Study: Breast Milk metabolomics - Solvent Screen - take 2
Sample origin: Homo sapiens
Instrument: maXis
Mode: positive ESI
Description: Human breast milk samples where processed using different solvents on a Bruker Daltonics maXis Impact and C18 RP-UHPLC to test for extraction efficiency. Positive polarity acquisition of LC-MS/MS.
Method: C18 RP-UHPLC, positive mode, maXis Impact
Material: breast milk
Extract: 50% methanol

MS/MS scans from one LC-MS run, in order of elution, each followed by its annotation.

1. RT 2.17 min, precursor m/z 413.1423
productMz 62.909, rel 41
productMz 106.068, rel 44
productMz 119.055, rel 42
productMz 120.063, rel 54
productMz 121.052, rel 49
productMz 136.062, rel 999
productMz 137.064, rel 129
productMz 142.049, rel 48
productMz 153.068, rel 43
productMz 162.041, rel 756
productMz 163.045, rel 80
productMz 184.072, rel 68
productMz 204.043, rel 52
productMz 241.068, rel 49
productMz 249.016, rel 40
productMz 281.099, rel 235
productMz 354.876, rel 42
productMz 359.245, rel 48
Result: [M+H]+ of C15H20N6O8. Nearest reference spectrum N6-Threonylcarbamoyladenosine, CC(O)C(NC(=O)Nc1ncnc2c1ncn2C1OC(CO)C(O)C1O)C(=O)O; the fit is partial, so an isomer is as likely. Class: Nucleosides, nucleotides, and analogues > Purine nucleosides.
Fragment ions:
281.099: C10H13N6O4+ (loss of C5H8O4)

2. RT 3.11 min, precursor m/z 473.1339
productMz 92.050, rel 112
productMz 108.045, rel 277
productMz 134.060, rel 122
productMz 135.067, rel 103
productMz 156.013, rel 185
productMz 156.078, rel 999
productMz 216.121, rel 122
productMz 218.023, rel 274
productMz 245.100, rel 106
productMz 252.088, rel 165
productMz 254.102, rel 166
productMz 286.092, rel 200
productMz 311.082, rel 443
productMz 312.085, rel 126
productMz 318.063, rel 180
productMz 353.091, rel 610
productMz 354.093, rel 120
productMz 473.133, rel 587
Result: C18H25N4O9S+; most likely C18H24N4O9S as [M+H]+. No structure assigned. Likely class: Benzene and substituted derivatives.
Fragment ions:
92.050: C6H6N+
108.045: C6H6NO+
134.060: C8H8NO+
135.067: C6H7N4+
473.133: C18H25N4O9S+ precursor
Ranked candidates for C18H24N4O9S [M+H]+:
0.18 COc1cc(NS(=O)(=O)c2ccc(NC3OC(CO)C(O)C(O)C3O)cc2)nc(OC)n1 (in silico)
0.82 other

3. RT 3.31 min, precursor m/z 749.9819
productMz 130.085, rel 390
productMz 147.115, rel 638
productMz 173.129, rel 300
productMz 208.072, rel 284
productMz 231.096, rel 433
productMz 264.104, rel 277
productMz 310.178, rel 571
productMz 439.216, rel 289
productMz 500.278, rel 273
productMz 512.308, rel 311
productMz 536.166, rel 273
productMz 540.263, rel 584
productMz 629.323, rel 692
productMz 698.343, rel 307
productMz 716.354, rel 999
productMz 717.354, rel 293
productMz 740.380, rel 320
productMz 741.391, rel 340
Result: No confident match or formula.

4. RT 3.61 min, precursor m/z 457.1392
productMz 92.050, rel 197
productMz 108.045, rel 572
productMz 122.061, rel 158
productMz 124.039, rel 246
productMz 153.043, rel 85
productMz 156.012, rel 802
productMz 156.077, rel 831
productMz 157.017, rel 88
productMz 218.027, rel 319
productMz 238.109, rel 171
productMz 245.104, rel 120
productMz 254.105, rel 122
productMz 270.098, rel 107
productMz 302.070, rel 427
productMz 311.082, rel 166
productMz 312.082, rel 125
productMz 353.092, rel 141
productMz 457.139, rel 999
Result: C18H25N4O8S+; most likely C18H24N4O8S as [M+H]+. No structure assigned. Likely class: Benzene and substituted derivatives.
Fragment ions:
92.050: C6H6N+
108.045: C6H6NO+
122.061: C7H8NO+
124.039: C6H6NO2+
156.012: C6H6NO2S+
156.077: C6H10N3O2+
218.027: C11H8NO2S+
302.070: C12H16NO6S+ (loss of C6H9N3O2)
311.082: C12H15N4O4S+ (loss of C6H10O4)
353.092: C14H17N4O5S+ (loss of C4H8O3)
457.139: C18H25N4O8S+ precursor
Ranked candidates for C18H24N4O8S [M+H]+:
0.22 COc1cc(NS(=O)(=O)c2ccc(NC3OC(C)C(O)C(O)C3O)cc2)nc(OC)n1 (in silico)
0.78 other

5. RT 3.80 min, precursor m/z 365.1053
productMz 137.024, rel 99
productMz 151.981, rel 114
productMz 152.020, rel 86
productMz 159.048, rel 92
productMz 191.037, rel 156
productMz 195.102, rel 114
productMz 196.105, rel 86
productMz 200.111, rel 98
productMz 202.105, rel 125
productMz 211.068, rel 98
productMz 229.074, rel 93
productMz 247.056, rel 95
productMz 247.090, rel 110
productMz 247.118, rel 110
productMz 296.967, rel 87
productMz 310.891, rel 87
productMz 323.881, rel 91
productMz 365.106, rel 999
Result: Unknown.

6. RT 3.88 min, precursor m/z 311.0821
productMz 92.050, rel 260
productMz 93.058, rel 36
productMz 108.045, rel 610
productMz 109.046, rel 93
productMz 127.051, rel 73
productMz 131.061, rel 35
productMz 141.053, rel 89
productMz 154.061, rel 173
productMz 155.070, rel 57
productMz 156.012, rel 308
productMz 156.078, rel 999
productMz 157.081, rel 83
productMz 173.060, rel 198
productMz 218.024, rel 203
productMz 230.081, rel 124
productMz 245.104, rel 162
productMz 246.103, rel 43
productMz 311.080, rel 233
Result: Composition C12H15N4O4S+; not identified further. Likely class: Benzene and substituted derivatives.
Fragment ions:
92.050: C6H6N+
108.045: C6H6NO+
127.051: C5H7N2O2+ (loss of C7H8N2O2S)
141.053: C7H9O3+ (loss of C5H6N4OS)
154.061: C6H8N3O2+ (loss of C6H7NO2S)
155.070: C8H11O3+ (loss of C4H4N4OS)
156.012: C6H6NO2S+ (loss of C6H9N3O2)
156.078: C6H10N3O2+ (loss of C6H5NO2S)
218.024: C6H8N3O4S+ (loss of C6H7N)
245.104: C12H13N4O2+ (loss of H2O2S)
311.080: C12H15N4O4S+ precursor

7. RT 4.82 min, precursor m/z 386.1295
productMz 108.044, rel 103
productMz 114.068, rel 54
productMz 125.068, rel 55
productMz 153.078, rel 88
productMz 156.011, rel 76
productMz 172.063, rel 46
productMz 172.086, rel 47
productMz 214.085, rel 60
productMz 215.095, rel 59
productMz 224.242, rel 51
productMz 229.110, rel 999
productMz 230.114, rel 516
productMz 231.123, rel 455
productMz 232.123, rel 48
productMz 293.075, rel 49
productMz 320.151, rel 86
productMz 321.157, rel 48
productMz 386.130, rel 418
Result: C18H20N5O3S+; most likely C18H19N5O3S as [M+H]+. No structure assigned. Likely class: Benzene and substituted derivatives.
Fragment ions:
108.044: C6H6NO+
153.078: C6H9N4O+
156.011: C6H6NO2S+
172.086: C10H10N3+
214.085: C13H12NO2+ (loss of C5H8N4OS)
215.095: C8H15N4OS+ (loss of C10H5NO2)
231.123: C12H15N4O+ (loss of C6H5NO2S)
293.075: C17H13N2OS+ (loss of CH7N3O2)
320.151: C18H18N5O+ (loss of H2O2S)
386.130: C18H20N5O3S+ precursor
Ranked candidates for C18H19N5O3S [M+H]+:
0.11 Nc1ccc(S(=O)(=O)Nc2nc3ccccc3nc2N2CCOCC2)cc1
0.89 other

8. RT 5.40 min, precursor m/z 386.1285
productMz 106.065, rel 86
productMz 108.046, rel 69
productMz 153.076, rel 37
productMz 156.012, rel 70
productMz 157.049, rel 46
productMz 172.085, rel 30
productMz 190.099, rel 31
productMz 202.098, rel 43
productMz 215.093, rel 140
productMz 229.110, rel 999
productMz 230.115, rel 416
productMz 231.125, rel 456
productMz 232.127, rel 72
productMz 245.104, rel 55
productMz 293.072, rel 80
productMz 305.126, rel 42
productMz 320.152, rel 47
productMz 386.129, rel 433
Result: C18H20N5O3S+; most likely C18H19N5O3S as [M+H]+. No structure assigned. Likely class: Benzene and substituted derivatives.
Fragment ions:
106.065: C7H8N+
108.046: C6H6NO+
156.012: C6H6NO2S+
157.049: C8H5N4+
202.098: C11H12N3O+ (loss of C7H8N2O2S)
215.093: C11H11N4O+ (loss of C7H9NO2S)
231.125: C12H15N4O+ (loss of C6H5NO2S)
320.152: C18H18N5O+ (loss of H2O2S)
386.129: C18H20N5O3S+ precursor
Ranked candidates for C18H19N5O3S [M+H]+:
0.11 Nc1ccc(S(=O)(=O)Nc2nc3ccccc3nc2N2CCOCC2)cc1
0.89 other

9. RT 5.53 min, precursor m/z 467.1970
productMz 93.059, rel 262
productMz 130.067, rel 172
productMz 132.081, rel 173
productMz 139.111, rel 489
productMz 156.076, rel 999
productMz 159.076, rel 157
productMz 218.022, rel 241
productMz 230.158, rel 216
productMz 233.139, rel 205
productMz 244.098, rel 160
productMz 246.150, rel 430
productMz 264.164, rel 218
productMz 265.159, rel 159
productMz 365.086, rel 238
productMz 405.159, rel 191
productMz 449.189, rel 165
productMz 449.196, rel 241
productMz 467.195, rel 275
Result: Formula C22H23FN8O3 ([M+H]+), rings plus double bonds: 15. No structure assigned.
Fragment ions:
130.067: C6H9FNO+
159.076: C6H11N2O3+
264.164: C13H19FN5+
365.086: C16H10FN8O2+ (loss of C6H14O)
405.159: C20H18FN8O+ (loss of C2H6O2)
449.189: C22H22FN8O2+ (loss of H2O)
467.195: C22H24FN8O3+ precursor

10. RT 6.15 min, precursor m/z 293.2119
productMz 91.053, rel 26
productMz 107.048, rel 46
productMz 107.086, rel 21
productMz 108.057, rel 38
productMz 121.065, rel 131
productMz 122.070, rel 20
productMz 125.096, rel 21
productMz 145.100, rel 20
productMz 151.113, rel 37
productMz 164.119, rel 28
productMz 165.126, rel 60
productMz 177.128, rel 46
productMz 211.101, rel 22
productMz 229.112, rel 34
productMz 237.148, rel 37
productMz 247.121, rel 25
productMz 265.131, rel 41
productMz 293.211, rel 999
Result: Composition C18H29O3+; not identified further.
Fragment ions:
91.053: C7H7+
107.048: C7H7O+ (loss of C11H22O2)
107.086: C8H11+ (loss of C10H18O3)
121.065: C8H9O+ (loss of C10H20O2)
125.096: C8H13O+ (loss of C10H16O2)
145.100: C11H13+ (loss of C7H16O3)
151.113: C10H15O+ (loss of C8H14O2)
165.126: C11H17O+ (loss of C7H12O2)
177.128: C12H17O+ (loss of C6H12O2)
237.148: C14H21O3+ (loss of C4H8)
293.211: C18H29O3+ precursor

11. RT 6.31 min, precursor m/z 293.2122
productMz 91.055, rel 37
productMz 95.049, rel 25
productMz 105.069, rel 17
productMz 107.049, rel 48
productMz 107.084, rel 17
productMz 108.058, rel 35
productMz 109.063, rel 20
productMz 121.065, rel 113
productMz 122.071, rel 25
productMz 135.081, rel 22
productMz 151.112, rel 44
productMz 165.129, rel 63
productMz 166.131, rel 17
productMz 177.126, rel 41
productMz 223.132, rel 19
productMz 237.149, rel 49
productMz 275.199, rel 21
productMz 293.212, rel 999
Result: Composition C18H29O3+; not identified further.
Fragment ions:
91.055: C7H7+
95.049: C6H7O+ (loss of C12H22O2)
105.069: C8H9+ (loss of C10H20O3)
107.049: C7H7O+ (loss of C11H22O2)
109.063: C7H9O+ (loss of C11H20O2)
121.065: C8H9O+ (loss of C10H20O2)
135.081: C9H11O+ (loss of C9H18O2)
151.112: C10H15O+ (loss of C8H14O2)
165.129: C11H17O+ (loss of C7H12O2)
177.126: C12H17O+ (loss of C6H12O2)
223.132: C13H19O3+ (loss of C5H10)
237.149: C14H21O3+ (loss of C4H8)
275.199: C18H27O2+ (loss of H2O)
293.212: C18H29O3+ precursor

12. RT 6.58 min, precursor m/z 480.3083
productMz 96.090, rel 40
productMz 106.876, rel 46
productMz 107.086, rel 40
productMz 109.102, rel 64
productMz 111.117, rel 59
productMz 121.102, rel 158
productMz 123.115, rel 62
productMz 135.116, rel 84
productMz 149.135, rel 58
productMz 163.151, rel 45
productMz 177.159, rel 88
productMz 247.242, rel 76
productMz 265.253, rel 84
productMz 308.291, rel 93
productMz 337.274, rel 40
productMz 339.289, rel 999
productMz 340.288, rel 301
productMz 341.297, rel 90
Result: [M+H]+ of LPE 18:1, C23H46NO7P (rule-based lipid annotation). Double-bond position and branching are not determined.
Fragment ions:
109.102: C8H13+
111.117: C8H15+
121.102: C9H13+
135.116: C10H15+
247.242: C18H31+
265.253: C18H33O+
337.274: C21H37O3+ (loss of C2H10NO4P)
339.289: C21H39O3+ (loss of C2H8NO4P)

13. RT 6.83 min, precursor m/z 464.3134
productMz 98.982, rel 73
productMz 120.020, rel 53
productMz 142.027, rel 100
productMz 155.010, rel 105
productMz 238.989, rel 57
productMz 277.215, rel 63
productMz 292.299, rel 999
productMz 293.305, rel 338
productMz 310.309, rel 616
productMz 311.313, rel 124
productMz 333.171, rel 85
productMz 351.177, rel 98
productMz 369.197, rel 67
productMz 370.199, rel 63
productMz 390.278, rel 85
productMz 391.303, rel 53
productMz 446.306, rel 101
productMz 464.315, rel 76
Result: C23H47NO6P+; most likely C23H46NO6P as [M+H]+. No structure assigned. Likely class: Glycerophospholipids.
Fragment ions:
98.982: H4O4P+
155.010: C3H8O5P+
292.299: C20H38N+ (loss of C3H9O6P)
310.309: C20H40NO+ (loss of C3H7O5P)
390.278: C20H41NO4P+ (loss of C3H6O2)
446.306: C23H45NO5P+ (loss of H2O)
464.315: C23H47NO6P+ precursor
Ranked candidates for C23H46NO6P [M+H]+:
0.14 CCCCCC=CCC=CCCCCCCCCNCCOP(=O)(O)OCC(O)CO (in silico)
0.86 other

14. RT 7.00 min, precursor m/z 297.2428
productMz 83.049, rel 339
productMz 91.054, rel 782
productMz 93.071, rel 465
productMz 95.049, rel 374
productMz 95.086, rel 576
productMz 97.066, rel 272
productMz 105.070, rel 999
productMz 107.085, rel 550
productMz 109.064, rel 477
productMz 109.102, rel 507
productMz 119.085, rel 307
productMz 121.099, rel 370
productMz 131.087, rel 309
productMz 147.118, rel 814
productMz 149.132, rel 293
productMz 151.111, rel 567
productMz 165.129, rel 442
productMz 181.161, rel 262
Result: Composition C18H33O3+; not identified further.
Fragment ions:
83.049: C5H7O+
91.054: C7H7+
93.071: C7H9+
95.049: C6H7O+
95.086: C7H11+
97.066: C6H9O+
105.070: C8H9+ (loss of C10H24O3)
107.085: C8H11+ (loss of C10H22O3)
109.064: C7H9O+ (loss of C11H24O2)
109.102: C8H13+ (loss of C10H20O3)
119.085: C9H11+ (loss of C9H22O3)
121.099: C9H13+ (loss of C9H20O3)
131.087: C10H11+ (loss of C8H22O3)
147.118: C11H15+ (loss of C7H18O3)
149.132: C11H17+ (loss of C7H16O3)
151.111: C10H15O+ (loss of C8H18O2)
165.129: C11H17O+ (loss of C7H16O2)

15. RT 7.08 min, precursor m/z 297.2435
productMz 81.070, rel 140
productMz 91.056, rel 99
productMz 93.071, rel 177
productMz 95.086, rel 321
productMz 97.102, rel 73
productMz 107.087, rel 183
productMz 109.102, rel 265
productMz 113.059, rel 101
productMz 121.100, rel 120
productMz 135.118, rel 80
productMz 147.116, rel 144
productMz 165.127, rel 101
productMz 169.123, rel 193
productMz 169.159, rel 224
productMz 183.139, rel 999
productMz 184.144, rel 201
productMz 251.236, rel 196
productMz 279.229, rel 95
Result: Composition C18H33O3+; not identified further.
Fragment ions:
81.070: C6H9+
91.056: C7H7+
93.071: C7H9+
95.086: C7H11+
97.102: C7H13+
107.087: C8H11+ (loss of C10H22O3)
109.102: C8H13+ (loss of C10H20O3)
113.059: C6H9O2+ (loss of C12H24O)
121.100: C9H13+ (loss of C9H20O3)
135.118: C10H15+ (loss of C8H18O3)
147.116: C11H15+ (loss of C7H18O3)
165.127: C11H17O+ (loss of C7H16O2)
169.123: C10H17O2+ (loss of C8H16O)
169.159: C11H21O+ (loss of C7H12O2)
183.139: C11H19O2+ (loss of C7H14O)
251.236: C17H31O+ (loss of CH2O2)
279.229: C18H31O2+ (loss of H2O)

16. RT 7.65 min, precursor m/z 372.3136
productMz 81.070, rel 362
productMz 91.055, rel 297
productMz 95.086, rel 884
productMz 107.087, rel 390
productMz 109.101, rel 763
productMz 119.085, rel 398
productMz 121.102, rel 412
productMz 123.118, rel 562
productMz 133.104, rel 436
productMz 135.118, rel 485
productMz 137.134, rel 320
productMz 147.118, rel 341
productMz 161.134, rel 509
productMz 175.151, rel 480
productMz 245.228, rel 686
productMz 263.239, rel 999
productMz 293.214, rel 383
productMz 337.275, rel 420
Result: [M+NH4]+ of C21H38O4. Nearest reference: MG 18:2; the fit is partial. The chain is known only by its carbons and double bonds. Compound class: monoacylglycerol.
Fragment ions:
81.070: C6H9+
91.055: C7H7+
95.086: C7H11+
107.087: C8H11+
109.101: C8H13+
119.085: C9H11+
121.102: C9H13+
123.118: C9H15+
135.118: C10H15+
137.134: C10H17+
147.118: C11H15+
161.134: C12H17+
245.228: C18H29+ (loss of C3H13NO4)
263.239: C18H31O+ (loss of C3H11NO3)
337.275: C21H37O3+ (loss of H2O + NH3)

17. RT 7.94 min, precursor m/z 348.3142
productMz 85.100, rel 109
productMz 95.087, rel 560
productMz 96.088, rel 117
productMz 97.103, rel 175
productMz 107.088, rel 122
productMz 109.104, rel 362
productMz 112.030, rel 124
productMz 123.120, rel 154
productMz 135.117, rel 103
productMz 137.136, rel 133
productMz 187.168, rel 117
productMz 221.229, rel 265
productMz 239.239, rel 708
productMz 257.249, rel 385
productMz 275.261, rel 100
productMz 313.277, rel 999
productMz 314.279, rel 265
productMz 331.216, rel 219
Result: C19H42NO4+; most likely C19H38O4 as [M+NH4]+. No structure assigned.
Fragment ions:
85.100: C6H13+
95.087: C7H11+
97.103: C7H13+
135.117: C10H15+
187.168: C11H23O2+ (loss of C8H19NO2)
239.239: C16H31O+ (loss of C3H11NO3)
257.249: C16H33O2+ (loss of C3H9NO2)
313.277: C19H37O3+ (loss of H2O + NH3)

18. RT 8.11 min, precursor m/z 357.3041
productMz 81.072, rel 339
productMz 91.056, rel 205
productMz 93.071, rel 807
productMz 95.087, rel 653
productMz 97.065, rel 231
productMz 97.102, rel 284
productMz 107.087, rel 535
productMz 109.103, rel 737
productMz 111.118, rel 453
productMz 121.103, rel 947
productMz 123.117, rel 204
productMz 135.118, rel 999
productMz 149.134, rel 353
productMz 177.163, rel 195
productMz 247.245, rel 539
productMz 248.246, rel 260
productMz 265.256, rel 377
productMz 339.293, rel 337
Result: C21H41O4+; most likely C21H40O4 as [M+H]+. No structure assigned. Likely class: Glycerolipids.
Fragment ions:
91.056: C7H7+
93.071: C7H9+
97.065: C6H9O+
97.102: C7H13+
107.087: C8H11+
111.118: C8H15+
121.103: C9H13+
123.117: C9H15+
135.118: C10H15+
149.134: C11H17+
177.163: C13H21+ (loss of C8H20O4)
339.293: C21H39O3+ (loss of H2O)

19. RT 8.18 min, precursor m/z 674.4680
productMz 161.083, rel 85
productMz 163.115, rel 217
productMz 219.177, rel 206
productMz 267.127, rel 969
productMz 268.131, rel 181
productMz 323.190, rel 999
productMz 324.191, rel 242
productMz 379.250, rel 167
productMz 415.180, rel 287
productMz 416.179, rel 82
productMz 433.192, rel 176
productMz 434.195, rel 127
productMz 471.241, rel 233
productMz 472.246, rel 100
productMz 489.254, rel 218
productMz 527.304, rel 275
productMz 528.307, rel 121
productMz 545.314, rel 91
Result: Composition C39H64NO8+; not identified further. Likely class: Benzene and substituted derivatives.
Fragment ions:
545.314: C31H45O8+ (loss of C8H19N)
